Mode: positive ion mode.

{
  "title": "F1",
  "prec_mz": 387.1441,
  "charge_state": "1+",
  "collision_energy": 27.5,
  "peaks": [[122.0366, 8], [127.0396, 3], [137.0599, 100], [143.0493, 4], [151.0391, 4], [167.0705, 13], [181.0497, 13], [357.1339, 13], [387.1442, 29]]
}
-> The ion is C21H23O7+. Estimated probability 1.00.
Assigned peaks: 387.1442 precursor; 357.1339 C20H21O6+ loss of CH2O; 181.0497 C9H9O4+; 167.0705 C9H11O3+; 151.0391 C8H7O3+; 137.0599 C8H9O2+

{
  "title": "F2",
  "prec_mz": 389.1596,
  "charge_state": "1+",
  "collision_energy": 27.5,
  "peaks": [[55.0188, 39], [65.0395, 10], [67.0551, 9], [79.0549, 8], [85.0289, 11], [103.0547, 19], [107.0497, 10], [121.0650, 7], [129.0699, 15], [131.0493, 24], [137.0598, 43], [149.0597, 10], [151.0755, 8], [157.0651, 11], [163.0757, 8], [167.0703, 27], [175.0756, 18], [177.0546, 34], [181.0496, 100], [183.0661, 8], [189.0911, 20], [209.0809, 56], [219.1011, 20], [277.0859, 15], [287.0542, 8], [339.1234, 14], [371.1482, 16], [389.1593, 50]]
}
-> C21H25O7+; most likely C21H24O7 as [M+H]+. No structure assigned. Estimated probability 0.75.
Assigned peaks: 389.1593 precursor; 339.1234 C20H19O5+ loss of CH6O2; 277.0859 C18H13O3+ loss of C3H12O4; 219.1011 C13H15O3+ loss of C8H10O4; 209.0809 C11H13O4+ loss of C10H12O3; 189.0911 C12H13O2+; 183.0661 C9H11O4+; 181.0496 C9H9O4+; 177.0546 C10H9O3+; 175.0756 C11H11O2+; 167.0703 C9H11O3+; 163.0757 C10H11O2+; 157.0651 C11H9O+; 151.0755 C9H11O2+; 149.0597 C9H9O2+; 137.0598 C8H9O2+; 131.0493 C9H7O+; 129.0699 C10H9+; 121.0650 C8H9O+; 107.0497 C7H7O+; 103.0547 C8H7+; 85.0289 C4H5O2+; 79.0549 C6H7+; 67.0551 C5H7+; 65.0395 C5H5+; 55.0188 C3H3O+
Structure candidates for C21H24O7 [M+H]+, most likely first: Medioresil, COc1cc(C2OCC3C(c4cc(OC)c(O)c(OC)c4)OCC23)ccc1O: 0.12; COc1cc(CC2COCC2C(=O)c2cc(OC)c(O)c(OC)c2)ccc1O (in silico): 0.11; other: 0.77

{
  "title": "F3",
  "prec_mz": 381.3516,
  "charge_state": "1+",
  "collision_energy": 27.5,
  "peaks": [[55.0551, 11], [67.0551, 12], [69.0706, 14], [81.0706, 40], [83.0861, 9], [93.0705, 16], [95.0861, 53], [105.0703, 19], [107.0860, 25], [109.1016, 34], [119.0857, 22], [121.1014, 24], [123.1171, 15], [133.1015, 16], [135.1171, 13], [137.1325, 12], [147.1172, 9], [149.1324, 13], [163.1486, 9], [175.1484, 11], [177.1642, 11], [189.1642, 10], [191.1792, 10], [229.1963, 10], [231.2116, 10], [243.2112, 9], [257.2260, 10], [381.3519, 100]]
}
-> The ion is C28H45+. Likely class: Steroids and steroid derivatives. Estimated probability 0.98.
Assigned peaks: 381.3519 precursor; 257.2260 C19H29+ loss of C9H16; 243.2112 C18H27+ loss of C10H18; 231.2116 C17H27+ loss of C11H18; 229.1963 C17H25+ loss of C11H20; 191.1792 C14H23+ loss of C14H22; 189.1642 C14H21+ loss of C14H24; 177.1642 C13H21+; 175.1484 C13H19+; 163.1486 C12H19+; 149.1324 C11H17+; 147.1172 C11H15+; 137.1325 C10H17+; 135.1171 C10H15+; 133.1015 C10H13+; 123.1171 C9H15+; 121.1014 C9H13+; 119.0857 C9H11+; 109.1016 C8H13+; 107.0860 C8H11+; 105.0703 C8H9+; 95.0861 C7H11+; 93.0705 C7H9+; 83.0861 C6H11+; 81.0706 C6H9+; 69.0706 C5H9+; 67.0551 C5H7+; 55.0551 C4H7+

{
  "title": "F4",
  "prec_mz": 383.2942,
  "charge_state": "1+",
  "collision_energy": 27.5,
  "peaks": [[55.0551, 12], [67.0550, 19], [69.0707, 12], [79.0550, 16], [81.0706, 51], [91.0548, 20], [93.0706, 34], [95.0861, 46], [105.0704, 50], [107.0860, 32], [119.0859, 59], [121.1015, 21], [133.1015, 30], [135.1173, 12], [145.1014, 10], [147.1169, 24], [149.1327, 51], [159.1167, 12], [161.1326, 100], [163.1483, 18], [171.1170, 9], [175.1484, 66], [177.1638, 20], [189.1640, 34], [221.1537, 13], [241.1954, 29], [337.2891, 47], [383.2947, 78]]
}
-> The ion is C26H39O2+. Estimated probability 0.99.
Assigned peaks: 383.2947 precursor; 337.2891 C25H37+ loss of CH2O2; 241.1954 C18H25+ loss of C8H14O2; 221.1537 C14H21O2+ loss of C12H18; 189.1640 C14H21+ loss of C12H18O2; 177.1638 C13H21+; 175.1484 C13H19+; 171.1170 C13H15+; 163.1483 C12H19+; 161.1326 C12H17+; 159.1167 C12H15+; 149.1327 C11H17+; 147.1169 C11H15+; 145.1014 C11H13+; 135.1173 C10H15+; 133.1015 C10H13+; 121.1015 C9H13+; 119.0859 C9H11+; 107.0860 C8H11+; 105.0704 C8H9+; 95.0861 C7H11+; 93.0706 C7H9+; 91.0548 C7H7+; 81.0706 C6H9+; 79.0550 C6H7+; 69.0707 C5H9+; 67.0550 C5H7+; 55.0551 C4H7+

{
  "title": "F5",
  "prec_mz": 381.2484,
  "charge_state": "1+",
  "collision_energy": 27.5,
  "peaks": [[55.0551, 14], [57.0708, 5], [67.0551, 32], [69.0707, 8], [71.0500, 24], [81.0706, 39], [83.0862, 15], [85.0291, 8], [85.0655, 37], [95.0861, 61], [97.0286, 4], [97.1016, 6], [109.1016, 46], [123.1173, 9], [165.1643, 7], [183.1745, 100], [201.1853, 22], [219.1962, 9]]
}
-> C18H37O8+; most likely C18H36O8 as [M+H]+. No structure assigned. Estimated probability 0.98.
Assigned peaks: 219.1962 C12H27O3+ loss of C6H10O5; 201.1853 C12H25O2+ loss of C6H12O6; 183.1745 C12H23O+ loss of C6H14O7; 165.1643 C12H21+; 123.1173 C9H15+; 109.1016 C8H13+; 97.1016 C7H13+; 97.0286 C5H5O2+; 95.0861 C7H11+; 85.0655 C5H9O+; 85.0291 C4H5O2+; 83.0862 C6H11+; 81.0706 C6H9+; 71.0500 C4H7O+; 69.0707 C5H9+; 67.0551 C5H7+; 57.0708 C4H9+; 55.0551 C4H7+

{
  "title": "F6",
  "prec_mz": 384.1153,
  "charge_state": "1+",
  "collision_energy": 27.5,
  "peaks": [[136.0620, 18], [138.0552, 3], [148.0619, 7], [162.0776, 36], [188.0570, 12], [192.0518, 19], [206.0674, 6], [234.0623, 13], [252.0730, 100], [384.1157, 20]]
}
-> [M+H]+ of S-N6-succinyladenosine (C14H17N5O8); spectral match. O1C(CO)C(O)C(O)C1n1cnc2c(NC(CC(=O)O)C(=O)O)ncnc21.
Assigned peaks: 384.1157 precursor; 252.0730 C9H10N5O4+ from *n1cnc2c(NC(CC(=O)O)C(=O)O)ncnc21; 234.0623 C9H8N5O3+ loss of C5H10O5; 206.0674 C8H8N5O2+ loss of C6H10O6; 192.0518 C7H6N5O2+ loss of C7H12O6; 188.0570 C8H6N5O+ loss of C6H12O7; 162.0776 C7H8N5+; 148.0619 C6H6N5+; 136.0620 C5H6N5+ protonated adenine

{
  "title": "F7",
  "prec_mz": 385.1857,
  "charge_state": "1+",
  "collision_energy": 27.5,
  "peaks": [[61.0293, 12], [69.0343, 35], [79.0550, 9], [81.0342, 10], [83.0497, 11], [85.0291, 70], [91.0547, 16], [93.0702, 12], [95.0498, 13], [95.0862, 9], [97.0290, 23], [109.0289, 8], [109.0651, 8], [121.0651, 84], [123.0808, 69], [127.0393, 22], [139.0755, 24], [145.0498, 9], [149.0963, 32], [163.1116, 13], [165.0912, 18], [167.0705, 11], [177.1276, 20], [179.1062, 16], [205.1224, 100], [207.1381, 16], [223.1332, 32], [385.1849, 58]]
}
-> The ion is C19H29O8+. Estimated probability 1.00.
Assigned peaks: 385.1849 precursor; 223.1332 C13H19O3+ loss of C6H10O5; 207.1381 C13H19O2+ loss of C6H10O6; 205.1224 C13H17O2+ loss of C6H12O6; 179.1062 C11H15O2+; 177.1276 C12H17O+; 167.0705 C9H11O3+; 165.0912 C10H13O2+; 163.1116 C11H15O+; 149.0963 C10H13O+; 145.0498 C6H9O4+; 139.0755 C8H11O2+; 127.0393 C6H7O3+; 123.0808 C8H11O+; 121.0651 C8H9O+; 109.0651 C7H9O+; 109.0289 C6H5O2+; 97.0290 C5H5O2+; 95.0862 C7H11+; 95.0498 C6H7O+; 93.0702 C7H9+; 91.0547 C7H7+; 85.0291 C4H5O2+; 83.0497 C5H7O+; 81.0342 C5H5O+; 79.0550 C6H7+; 69.0343 C4H5O+; 61.0293 C2H5O2+

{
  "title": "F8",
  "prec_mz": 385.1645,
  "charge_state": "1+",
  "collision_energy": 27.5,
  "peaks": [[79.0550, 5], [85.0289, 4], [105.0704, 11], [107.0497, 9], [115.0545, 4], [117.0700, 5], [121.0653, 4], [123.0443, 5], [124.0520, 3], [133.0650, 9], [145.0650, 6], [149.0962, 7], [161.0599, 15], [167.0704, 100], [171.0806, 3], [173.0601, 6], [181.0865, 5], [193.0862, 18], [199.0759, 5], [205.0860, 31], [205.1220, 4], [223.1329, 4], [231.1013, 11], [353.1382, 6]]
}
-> The ion is C22H25O6+. Estimated probability 0.93.
Assigned peaks: 353.1382 C21H21O5+ loss of CH4O; 231.1013 C14H15O3+ loss of C8H10O3; 205.0860 C12H13O3+ loss of C10H12O3; 199.0759 C13H11O2+ loss of C9H14O4; 193.0862 C11H13O3+ loss of C11H12O3; 181.0865 C10H13O3+; 173.0601 C11H9O2+; 167.0704 C9H11O3+; 161.0599 C10H9O2+; 149.0962 C10H13O+; 145.0650 C10H9O+; 133.0650 C9H9O+; 123.0443 C7H7O2+; 121.0653 C8H9O+; 117.0700 C9H9+; 115.0545 C9H7+; 107.0497 C7H7O+; 105.0704 C8H9+; 79.0550 C6H7+
Structure candidates, most likely first: COc1cc(C=CC=CC=Cc2cc(OC)c(O)c(OC)c2)cc(OC)c1O as [M+H]+: 0.08; COCC=Cc1cc(OC)c2c(c1)C(CO)C(c1cc(OC)c(O)c(OC)c1)O2 as [M+H-H2O]+: 0.07; COc1cc(CC2COC(c3cc(OC)c(O)c(OC)c3)C2CO)cc(OC)c1O as [M+H-2H2O]+: 0.04; other: 0.81

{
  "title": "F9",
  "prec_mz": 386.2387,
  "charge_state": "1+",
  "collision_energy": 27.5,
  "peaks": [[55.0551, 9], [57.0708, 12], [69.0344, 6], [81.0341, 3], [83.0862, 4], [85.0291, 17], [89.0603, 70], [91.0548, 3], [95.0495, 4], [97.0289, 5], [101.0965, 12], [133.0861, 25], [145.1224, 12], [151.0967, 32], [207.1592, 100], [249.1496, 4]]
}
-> C16H36NO9+; most likely C16H32O9 as [M+NH4]+. No structure assigned. Estimated probability 1.00.
Assigned peaks: 207.1592 C10H23O4+ loss of C6H13NO5; 151.0967 C6H15O4+; 145.1224 C8H17O2+; 133.0861 C6H13O3+; 101.0965 C6H13O+; 97.0289 C5H5O2+; 89.0603 C4H9O2+; 85.0291 C4H5O2+; 69.0344 C4H5O+; 57.0708 C4H9+; 55.0551 C4H7+
Structure candidates for C16H32O9 [M+NH4]+, most likely first: CCCCOCCOCCOCCOC1OC(CO)C(O)C(O)C1O (in silico): 0.22; other: 0.78

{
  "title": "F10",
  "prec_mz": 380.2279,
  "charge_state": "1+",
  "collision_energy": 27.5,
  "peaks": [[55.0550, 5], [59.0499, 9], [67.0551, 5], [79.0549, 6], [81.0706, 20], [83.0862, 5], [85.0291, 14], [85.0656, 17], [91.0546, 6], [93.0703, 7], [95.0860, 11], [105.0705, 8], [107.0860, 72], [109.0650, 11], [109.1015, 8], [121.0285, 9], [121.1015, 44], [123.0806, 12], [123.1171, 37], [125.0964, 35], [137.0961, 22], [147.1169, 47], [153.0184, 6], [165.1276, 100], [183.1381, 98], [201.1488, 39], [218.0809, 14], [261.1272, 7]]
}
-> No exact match. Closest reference: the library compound, CC(=O)CCC1=C(C)C(OC2OC(CO)C(O)C(O)C2O)C(O)CC1(C)C ([M+NH4]+ 406.2435), shifted by -26.0157 (-C2H2). So [M+NH4]+ of C17H30O8. Probably C2H2 fewer; the site is not known. The link is tentative.
Assigned peaks: 201.1488 C11H21O3+ loss of C6H13NO5; 183.1381 C11H19O2+ loss of C6H15NO6; 165.1276 C11H17O+; 147.1169 C11H15+; 125.0964 C8H13O+; 123.1171 C9H15+; 123.0806 C8H11O+; 121.1015 C9H13+; 109.1015 C8H13+; 109.0650 C7H9O+; 107.0860 C8H11+; 105.0705 C8H9+; 95.0860 C7H11+; 93.0703 C7H9+; 91.0546 C7H7+; 85.0291 C4H5O2+; 83.0862 C6H11+; 81.0706 C6H9+; 79.0549 C6H7+; 67.0551 C5H7+; 55.0550 C4H7+

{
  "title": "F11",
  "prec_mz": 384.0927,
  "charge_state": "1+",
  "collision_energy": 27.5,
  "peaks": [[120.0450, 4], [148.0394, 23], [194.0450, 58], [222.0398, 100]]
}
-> The ion is C16H18NO10+. Estimated probability 1.00.
Assigned peaks: 222.0398 C10H8NO5+ loss of C6H10O5; 194.0450 C9H8NO4+ loss of C7H10O6; 148.0394 C8H6NO2+

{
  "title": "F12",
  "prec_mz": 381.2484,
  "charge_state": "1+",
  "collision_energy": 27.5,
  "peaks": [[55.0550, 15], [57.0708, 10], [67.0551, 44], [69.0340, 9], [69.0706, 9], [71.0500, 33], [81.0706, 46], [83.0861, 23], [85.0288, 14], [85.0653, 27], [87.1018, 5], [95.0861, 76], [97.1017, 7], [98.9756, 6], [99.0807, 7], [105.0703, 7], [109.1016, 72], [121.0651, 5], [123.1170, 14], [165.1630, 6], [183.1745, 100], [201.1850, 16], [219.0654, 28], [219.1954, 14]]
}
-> C18H37O8+; most likely C18H36O8 as [M+H]+. No structure assigned. Likely class: Fatty Acyls. Estimated probability 0.97.
Assigned peaks: 219.1954 C12H27O3+ loss of C6H10O5; 201.1850 C12H25O2+ loss of C6H12O6; 183.1745 C12H23O+ loss of C6H14O7; 123.1170 C9H15+; 121.0651 C8H9O+; 109.1016 C8H13+; 105.0703 C8H9+; 99.0807 C6H11O+; 97.1017 C7H13+; 95.0861 C7H11+; 85.0653 C5H9O+; 85.0288 C4H5O2+; 83.0861 C6H11+; 81.0706 C6H9+; 71.0500 C4H7O+; 69.0706 C5H9+; 69.0340 C4H5O+; 67.0551 C5H7+; 57.0708 C4H9+; 55.0550 C4H7+

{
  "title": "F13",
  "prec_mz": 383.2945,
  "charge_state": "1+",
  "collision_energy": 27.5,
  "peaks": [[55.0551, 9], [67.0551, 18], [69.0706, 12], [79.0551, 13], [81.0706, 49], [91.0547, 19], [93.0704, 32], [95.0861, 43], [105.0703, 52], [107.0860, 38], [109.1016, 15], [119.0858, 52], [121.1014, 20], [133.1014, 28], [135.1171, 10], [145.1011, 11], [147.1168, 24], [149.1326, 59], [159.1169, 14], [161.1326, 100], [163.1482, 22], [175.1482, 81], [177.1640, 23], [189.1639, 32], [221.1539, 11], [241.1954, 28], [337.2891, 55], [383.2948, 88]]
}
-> The ion is C26H39O2+. Estimated probability 0.99.
Assigned peaks: 383.2948 precursor; 337.2891 C25H37+ loss of CH2O2; 241.1954 C18H25+ loss of C8H14O2; 221.1539 C14H21O2+ loss of C12H18; 189.1639 C14H21+ loss of C12H18O2; 177.1640 C13H21+; 175.1482 C13H19+; 163.1482 C12H19+; 161.1326 C12H17+; 159.1169 C12H15+; 149.1326 C11H17+; 147.1168 C11H15+; 145.1011 C11H13+; 135.1171 C10H15+; 133.1014 C10H13+; 121.1014 C9H13+; 119.0858 C9H11+; 109.1016 C8H13+; 107.0860 C8H11+; 105.0703 C8H9+; 95.0861 C7H11+; 93.0704 C7H9+; 91.0547 C7H7+; 81.0706 C6H9+; 79.0551 C6H7+; 69.0706 C5H9+; 67.0551 C5H7+; 55.0551 C4H7+

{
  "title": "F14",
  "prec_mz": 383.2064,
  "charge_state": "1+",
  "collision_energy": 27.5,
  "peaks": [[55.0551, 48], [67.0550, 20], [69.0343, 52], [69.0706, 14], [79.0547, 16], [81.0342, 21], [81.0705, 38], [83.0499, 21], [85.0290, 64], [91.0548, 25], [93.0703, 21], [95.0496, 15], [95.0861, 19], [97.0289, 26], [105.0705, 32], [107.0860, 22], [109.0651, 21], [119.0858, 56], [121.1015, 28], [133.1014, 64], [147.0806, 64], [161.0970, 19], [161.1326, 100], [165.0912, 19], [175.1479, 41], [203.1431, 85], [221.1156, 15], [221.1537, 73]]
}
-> C20H31O7+; most likely C20H30O7 as [M+H]+. No structure assigned. Estimated probability 0.93.
Assigned peaks: 221.1537 C14H21O2+ loss of C6H10O5; 203.1431 C14H19O+ loss of C6H12O6; 175.1479 C13H19+; 165.0912 C10H13O2+; 161.1326 C12H17+; 161.0970 C11H13O+; 147.0806 C10H11O+; 133.1014 C10H13+; 121.1015 C9H13+; 119.0858 C9H11+; 109.0651 C7H9O+; 107.0860 C8H11+; 105.0705 C8H9+; 97.0289 C5H5O2+; 95.0861 C7H11+; 95.0496 C6H7O+; 93.0703 C7H9+; 91.0548 C7H7+; 85.0290 C4H5O2+; 83.0499 C5H7O+; 81.0705 C6H9+; 81.0342 C5H5O+; 79.0547 C6H7+; 69.0706 C5H9+; 69.0343 C4H5O+; 67.0550 C5H7+; 55.0551 C4H7+
Structure candidates for C20H30O7 [M+H]+, most likely first: CC1(C)CC2C3=CC(=O)CC3(C)C(OC3OC(CO)C(O)C(O)C3O)C2C1: 0.26; C=C(C)C1C=C2C(=CC(OC3OC(CO)C(O)C(O)C3O)C(O)C2C)CC1: 0.14; other: 0.60

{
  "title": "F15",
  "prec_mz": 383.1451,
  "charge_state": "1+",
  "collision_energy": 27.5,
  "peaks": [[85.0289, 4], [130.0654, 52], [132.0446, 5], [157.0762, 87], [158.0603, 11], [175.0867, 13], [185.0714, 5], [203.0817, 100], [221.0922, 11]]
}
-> C17H23N2O8+; most likely C17H22N2O8 as [M+H]+. No structure assigned. Estimated probability 0.99.
Assigned peaks: 221.0922 C11H13N2O3+ loss of C6H10O5; 203.0817 C11H11N2O2+ loss of C6H12O6; 185.0714 C11H9N2O+ loss of C6H14O7; 175.0867 C10H11N2O+; 158.0603 C10H8NO+; 157.0762 C10H9N2+; 132.0446 C8H6NO+; 130.0654 C9H8N+
Structure candidates for C17H22N2O8 [M+H]+, most likely first: O=C(O)C1CC2(OC3OC(CO)C(O)C(O)C3O)c3ccccc3NC2N1 (in silico): 0.10; other: 0.90

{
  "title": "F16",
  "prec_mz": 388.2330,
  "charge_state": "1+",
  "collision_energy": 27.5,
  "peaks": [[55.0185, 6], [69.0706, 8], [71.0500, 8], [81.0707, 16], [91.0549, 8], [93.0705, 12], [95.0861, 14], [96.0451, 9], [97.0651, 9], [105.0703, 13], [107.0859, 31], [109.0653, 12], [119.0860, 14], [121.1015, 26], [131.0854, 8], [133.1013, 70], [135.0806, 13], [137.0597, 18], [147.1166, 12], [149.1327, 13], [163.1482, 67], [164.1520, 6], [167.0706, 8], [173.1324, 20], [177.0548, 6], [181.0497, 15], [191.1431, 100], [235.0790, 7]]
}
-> C19H34NO7+; most likely C19H30O7 as [M+NH4]+. No structure assigned. Estimated probability 0.97.
Assigned peaks: 191.1431 C13H19O+ loss of C6H15NO6; 181.0497 C9H9O4+; 177.0548 C10H9O3+; 173.1324 C13H17+; 167.0706 C9H11O3+; 163.1482 C12H19+; 149.1327 C11H17+; 147.1166 C11H15+; 137.0597 C8H9O2+; 135.0806 C9H11O+; 133.1013 C10H13+; 131.0854 C10H11+; 121.1015 C9H13+; 119.0860 C9H11+; 109.0653 C7H9O+; 107.0859 C8H11+; 105.0703 C8H9+; 97.0651 C6H9O+; 95.0861 C7H11+; 93.0705 C7H9+; 91.0549 C7H7+; 81.0707 C6H9+; 71.0500 C4H7O+; 69.0706 C5H9+; 55.0185 C3H3O+
Structure candidates for C19H30O7 [M+NH4]+, most likely first: CC(=O)C=CC1C(C)=CC(OC2OC(CO)C(O)C(O)C2O)CC1(C)C: 0.16; other: 0.84

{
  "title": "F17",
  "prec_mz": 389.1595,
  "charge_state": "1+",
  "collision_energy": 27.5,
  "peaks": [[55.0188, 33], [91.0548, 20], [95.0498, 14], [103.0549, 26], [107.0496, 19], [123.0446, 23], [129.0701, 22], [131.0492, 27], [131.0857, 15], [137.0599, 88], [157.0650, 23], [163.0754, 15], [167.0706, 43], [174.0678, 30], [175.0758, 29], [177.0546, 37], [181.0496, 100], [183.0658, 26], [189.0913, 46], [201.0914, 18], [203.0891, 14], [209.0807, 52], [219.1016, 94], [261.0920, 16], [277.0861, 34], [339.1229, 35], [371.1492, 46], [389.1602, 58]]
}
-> C21H25O7+; most likely C21H24O7 as [M+H]+. No structure assigned. Estimated probability 0.74.
Assigned peaks: 389.1602 precursor; 371.1492 C21H23O6+ loss of H2O; 339.1229 C20H19O5+ loss of CH6O2; 277.0861 C18H13O3+ loss of C3H12O4; 261.0920 C18H13O2+ loss of C3H12O5; 219.1016 C13H15O3+ loss of C8H10O4; 209.0807 C11H13O4+ loss of C10H12O3; 201.0914 C13H13O2+ loss of C8H12O5; 189.0913 C12H13O2+; 183.0658 C9H11O4+; 181.0496 C9H9O4+; 177.0546 C10H9O3+; 175.0758 C11H11O2+; 174.0678 C11H10O2+•; 167.0706 C9H11O3+; 163.0754 C10H11O2+; 157.0650 C11H9O+; 137.0599 C8H9O2+; 131.0857 C10H11+; 131.0492 C9H7O+; 129.0701 C10H9+; 123.0446 C7H7O2+; 107.0496 C7H7O+; 103.0549 C8H7+; 95.0498 C6H7O+; 91.0548 C7H7+; 55.0188 C3H3O+
Structure candidates for C21H24O7 [M+H]+, most likely first: Medioresil, COc1cc(C2OCC3C(c4cc(OC)c(O)c(OC)c4)OCC23)ccc1O: 0.12; COc1cc(CC2COCC2C(=O)c2cc(OC)c(O)c(OC)c2)ccc1O (in silico): 0.11; other: 0.77

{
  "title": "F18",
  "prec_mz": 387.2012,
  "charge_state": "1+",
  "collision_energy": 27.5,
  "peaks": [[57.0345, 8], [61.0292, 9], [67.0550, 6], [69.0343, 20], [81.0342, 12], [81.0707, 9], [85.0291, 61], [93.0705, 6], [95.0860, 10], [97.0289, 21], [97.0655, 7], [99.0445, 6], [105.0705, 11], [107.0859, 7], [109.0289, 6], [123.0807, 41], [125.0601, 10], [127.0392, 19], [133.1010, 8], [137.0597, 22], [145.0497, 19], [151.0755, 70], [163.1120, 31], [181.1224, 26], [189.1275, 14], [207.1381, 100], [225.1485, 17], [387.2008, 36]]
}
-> The ion is C19H31O8+. Estimated probability 0.98.
Assigned peaks: 387.2008 precursor; 225.1485 C13H21O3+ loss of C6H10O5; 207.1381 C13H19O2+ loss of C6H12O6; 189.1275 C13H17O+ loss of C6H14O7; 181.1224 C11H17O2+; 163.1120 C11H15O+; 151.0755 C9H11O2+; 145.0497 C6H9O4+; 137.0597 C8H9O2+; 133.1010 C10H13+; 127.0392 C6H7O3+; 125.0601 C7H9O2+; 123.0807 C8H11O+; 109.0289 C6H5O2+; 107.0859 C8H11+; 105.0705 C8H9+; 99.0445 C5H7O2+; 97.0655 C6H9O+; 97.0289 C5H5O2+; 95.0860 C7H11+; 93.0705 C7H9+; 85.0291 C4H5O2+; 81.0707 C6H9+; 81.0342 C5H5O+; 69.0343 C4H5O+; 67.0550 C5H7+; 61.0292 C2H5O2+; 57.0345 C3H5O+

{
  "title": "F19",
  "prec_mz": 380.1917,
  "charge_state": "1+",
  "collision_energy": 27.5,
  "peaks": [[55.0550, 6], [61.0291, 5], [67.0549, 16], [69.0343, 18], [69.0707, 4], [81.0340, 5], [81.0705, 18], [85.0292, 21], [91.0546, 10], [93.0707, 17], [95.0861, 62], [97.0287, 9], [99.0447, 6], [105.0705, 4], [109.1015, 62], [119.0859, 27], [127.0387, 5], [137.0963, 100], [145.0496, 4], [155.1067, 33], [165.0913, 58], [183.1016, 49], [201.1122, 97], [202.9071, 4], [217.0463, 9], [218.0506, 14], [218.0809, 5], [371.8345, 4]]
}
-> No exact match. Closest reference: Deoxyloganic acid (Not validated), CC1CCC2C(C(=O)O)=COC(OC3OC(CO)C(O)C(O)C3O)C12 ([M+NH4]+ 378.1759), shifted by +2.0157 (+H2). Ion C16H30NO9+, neutral C16H26O9. The scaffold is a hypothesis.
Assigned peaks: 201.1122 C10H17O4+ loss of C6H13NO5; 183.1016 C10H15O3+ loss of C6H15NO6; 165.0913 C10H13O2+; 155.1067 C9H15O2+; 137.0963 C9H13O+; 127.0387 C6H7O3+; 119.0859 C9H11+; 109.1015 C8H13+; 105.0705 C8H9+; 95.0861 C7H11+; 93.0707 C7H9+; 91.0546 C7H7+; 85.0292 C4H5O2+; 81.0705 C6H9+; 81.0340 C5H5O+; 69.0707 C5H9+; 67.0549 C5H7+; 55.0550 C4H7+

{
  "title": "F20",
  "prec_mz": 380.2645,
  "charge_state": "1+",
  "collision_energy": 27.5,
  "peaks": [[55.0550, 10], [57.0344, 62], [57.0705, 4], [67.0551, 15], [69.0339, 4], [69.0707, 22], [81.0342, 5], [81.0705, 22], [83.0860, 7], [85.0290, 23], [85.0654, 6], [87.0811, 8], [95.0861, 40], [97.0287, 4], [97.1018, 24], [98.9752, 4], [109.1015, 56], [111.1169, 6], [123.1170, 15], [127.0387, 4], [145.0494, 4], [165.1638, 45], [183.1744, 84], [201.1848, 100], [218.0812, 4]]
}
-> C18H38NO7+; most likely C18H34O7 as [M+NH4]+. No structure assigned. Estimated probability 0.98.
Assigned peaks: 201.1848 C12H25O2+ loss of C6H13NO5; 183.1744 C12H23O+ loss of C6H15NO6; 165.1638 C12H21+; 145.0494 C6H9O4+; 123.1170 C9H15+; 111.1169 C8H15+; 109.1015 C8H13+; 97.1018 C7H13+; 97.0287 C5H5O2+; 95.0861 C7H11+; 87.0811 C5H11O+; 85.0654 C5H9O+; 85.0290 C4H5O2+; 83.0860 C6H11+; 81.0705 C6H9+; 81.0342 C5H5O+; 69.0707 C5H9+; 67.0551 C5H7+; 57.0705 C4H9+; 57.0344 C3H5O+; 55.0550 C4H7+

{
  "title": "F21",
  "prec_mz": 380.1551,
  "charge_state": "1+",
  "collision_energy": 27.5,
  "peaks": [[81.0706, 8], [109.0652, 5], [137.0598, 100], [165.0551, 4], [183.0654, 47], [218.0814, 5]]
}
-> C15H26NO10+; most likely C15H22O10 as [M+NH4]+. No structure assigned. Estimated probability 0.99.
Assigned peaks: 218.0814 C12H12NO3+ loss of C3H14O7; 183.0654 C9H11O4+ loss of C6H15NO6; 137.0598 C8H9O2+; 109.0652 C7H9O+; 81.0706 C6H9+
Structure candidates for C15H22O10 [M+NH4]+, most likely first: Antirrhinoside, CC12OC1C(O)C1(O)C=COC(OC3OC(CO)C(O)C(O)C3O)C12: 0.07; catalpol, OCC1OC(OC2OC=CC3C(O)C4OC4(CO)C23)C(O)C(O)C1O: 0.05; other: 0.88

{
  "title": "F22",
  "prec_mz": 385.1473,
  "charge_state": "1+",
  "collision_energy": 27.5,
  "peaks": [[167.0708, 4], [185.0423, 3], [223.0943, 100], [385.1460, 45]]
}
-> C16H26NaO9+; most likely C16H26O9 as [M+Na]+. No structure assigned. Estimated probability 0.97.
Assigned peaks: 385.1460 precursor; 223.0943 C10H16NaO4+ loss of C6H10O5; 167.0708 C9H11O3+

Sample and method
Source given for the study: Punica granatum
MS platform: Q Exactive
Study: Reference metabolome of Punica granatum, several tissues, redundant spectra removed
